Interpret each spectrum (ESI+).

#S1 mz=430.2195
430.219 999 C19H32N3O8+ precursor
412.208 63 C19H30N3O7+
394.198 48 C19H28N3O6+
385.217 137
384.213 984 C18H30N3O6+
366.203 215 C18H28N3O5+
346.148 39
345.145 60 C18H21N2O5+
341.135 128 C15H21N2O7+
340.224 53 C17H30N3O4+
338.208 48 C17H28N3O4+
331.150 150 C14H23N2O7+
313.140 92 C14H21N2O6+
295.129 116 C14H19N2O5+
285.145 360 C13H21N2O5+
284.113 106 C13H18NO6+
267.134 86 C13H19N2O4+
256.118 78 C12H18NO5+
255.134 38
245.114 52 C10H17N2O5+
238.108 56 C12H16NO4+
212.092 87 C10H14NO4+
184.097 62 C9H14NO3+
148.061 77 C5H10NO4+
147.113 46 C6H15N2O2+
130.050 40 C5H8NO3+
129.102 67 C6H13N2O+
116.071 110 C5H10NO2+
Annotation: C19H32N3O8+; most likely C19H31N3O8 as [M+H]+. No structure assigned. Likely class: Carboxylic acids and derivatives. Estimated probability 0.96. Eluted at 106 s.

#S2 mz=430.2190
430.219 931 C19H32N3O8+ precursor
413.204 95
385.217 122
385.162 107 C17H25N2O8+
384.213 999 C18H30N3O6+
367.151 60 C17H23N2O7+
366.203 209 C18H28N3O5+
341.135 74 C15H21N2O7+
339.155 160 C16H23N2O6+
338.207 78 C17H28N3O4+
331.151 158 C14H23N2O7+
314.087 103 C13H16NO8+
313.139 94 C14H21N2O6+
295.129 97 C14H19N2O5+
286.093 171 C12H16NO7+
285.145 333 C13H21N2O5+
284.114 195 C13H18NO6+
268.082 126 C12H14NO6+
267.134 92 C13H19N2O4+
256.118 196 C12H18NO5+
245.113 88 C10H17N2O5+
240.087 52 C11H14NO5+
238.108 138 C12H16NO4+
212.092 94 C10H14NO4+
148.061 82 C5H10NO4+
130.050 61 C5H8NO3+
129.102 79 C6H13N2O+
116.071 147 C5H10NO2+
Annotation: C19H32N3O8+; most likely C19H31N3O8 as [M+H]+. No structure assigned. Estimated probability 0.94. Eluted at 112 s.

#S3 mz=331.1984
331.198 999 C14H27N4O5+ precursor
315.134 33
313.187 43 C14H25N4O4+
296.161 74 C14H22N3O4+
278.150 47 C14H20N3O3+
272.150 27
271.166 33 C13H23N2O4+
268.166 35 C13H22N3O3+
254.139 81 C13H20NO4+
253.155 54 C13H21N2O3+
218.114 30 C8H16N3O4+
200.103 242 C8H14N3O3+
199.108 47 C9H15N2O3+
197.129 29
185.129 26
183.149 40 C10H19N2O+
176.123 26
175.119 724 C6H15N4O2+
173.129 27
172.112 28
171.113 235 C8H15N2O2+
158.092 48 C6H12N3O2+
156.102 29 C8H14NO2+
143.118 26
132.102 26
130.050 25
116.071 56 C5H10NO2+
112.087 30 C5H10N3+
Annotation: C14H27N4O5+; most likely C14H26N4O5 as [M+H]+. No structure assigned. Estimated probability 0.94. Eluted at 113 s.

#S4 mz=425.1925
425.192 447 C20H29N2O8+ precursor
407.180 47
390.174 125
389.171 746 C20H25N2O6+
341.150 137 C19H21N2O4+
306.153 95
305.150 999 C16H21N2O4+
293.150 86 C15H21N2O4+
292.165 50
278.103 61 C14H16NO5+
263.140 404 C14H19N2O3+
262.129 74 C11H20NO6+
259.144 79 C15H19N2O2+
250.108 113 C13H16NO4+
249.160 53 C14H21N2O2+
244.118 77 C11H18NO5+
232.118 75 C10H18NO5+
232.098 71 C13H14NO3+
226.072 82 C10H12NO5+
216.123 66 C10H18NO4+
215.139 54 C10H19N2O3+
198.076 55 C9H12NO4+
174.092 158 C11H12NO+
166.086 78 C9H12NO2+
148.061 81 C5H10NO4+
136.076 321 C8H10NO+
116.071 59 C5H10NO2+
112.076 518 C6H10NO+
Annotation: C20H29N2O8+; most likely C20H28N2O8 as [M+H]+. No structure assigned. Estimated probability 0.91. Eluted at 114 s.

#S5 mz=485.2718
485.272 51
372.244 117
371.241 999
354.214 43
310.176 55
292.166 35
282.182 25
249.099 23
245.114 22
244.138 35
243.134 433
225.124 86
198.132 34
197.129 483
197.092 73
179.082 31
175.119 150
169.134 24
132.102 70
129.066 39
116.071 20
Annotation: No annotation. Eluted at 118 s.

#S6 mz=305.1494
305.149 437 C16H21N2O4+ precursor
287.139 44 C16H19N2O3+
259.145 110 C15H19N2O2+
208.097 168 C11H14NO3+
146.097 23
113.079 38
112.076 999 C6H10NO+
Annotation: The ion is C16H21N2O4+. Possibly formed in the source. Estimated probability 0.98. Eluted at 121 s.

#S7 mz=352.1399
352.138 508 C17H22NO7+ precursor
334.129 136 C17H20NO6+
334.093 129
307.165 119
306.155 101
260.092 171 C14H14NO4+
258.113 166 C15H16NO3+
249.161 134
246.098 694 C10H16NO6+
232.097 885 C13H14NO3+
220.119 150
218.103 781 C9H16NO5+
214.123 235 C14H16NO+
200.092 999 C9H14NO4+
194.082 180 C10H12NO3+
189.076 114 C8H13O5+
144.066 277 C6H10NO3+
136.076 641 C8H10NO+
132.066 118 C5H10NO3+
129.102 116
128.071 141 C6H10NO2+
126.055 156 C6H8NO2+
120.081 195 C8H10N+
116.071 145 C5H10NO2+
115.039 97 C5H7O3+
110.071 157
107.049 289 C7H7O+
103.039 133 C4H7O3+
Annotation: C17H22NO7+; most likely C17H21NO7 as [M+H]+. No structure assigned. Estimated probability 0.83. Eluted at 122 s.

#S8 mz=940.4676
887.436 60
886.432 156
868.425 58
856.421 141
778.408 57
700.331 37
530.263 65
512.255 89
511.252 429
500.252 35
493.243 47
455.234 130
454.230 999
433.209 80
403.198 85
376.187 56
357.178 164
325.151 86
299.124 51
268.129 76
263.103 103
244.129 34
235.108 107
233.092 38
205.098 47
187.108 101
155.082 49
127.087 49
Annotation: No confident match or formula. Eluted at 126 s.

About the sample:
Organism or sample type: Streptomyces sp. OK210
Mass spectrometer: Q Exactive
Preparation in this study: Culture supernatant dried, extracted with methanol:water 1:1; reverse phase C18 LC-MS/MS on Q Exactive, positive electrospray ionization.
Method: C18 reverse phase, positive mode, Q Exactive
Extract: methanol-water (1:1)
Strain: Streptomyces sp. OK210
Material: culture supernatant
Medium: R2A
Data set: Populus trees 153 microbial isolates
Tags: Populus tree, Plant-microbiome
Accession: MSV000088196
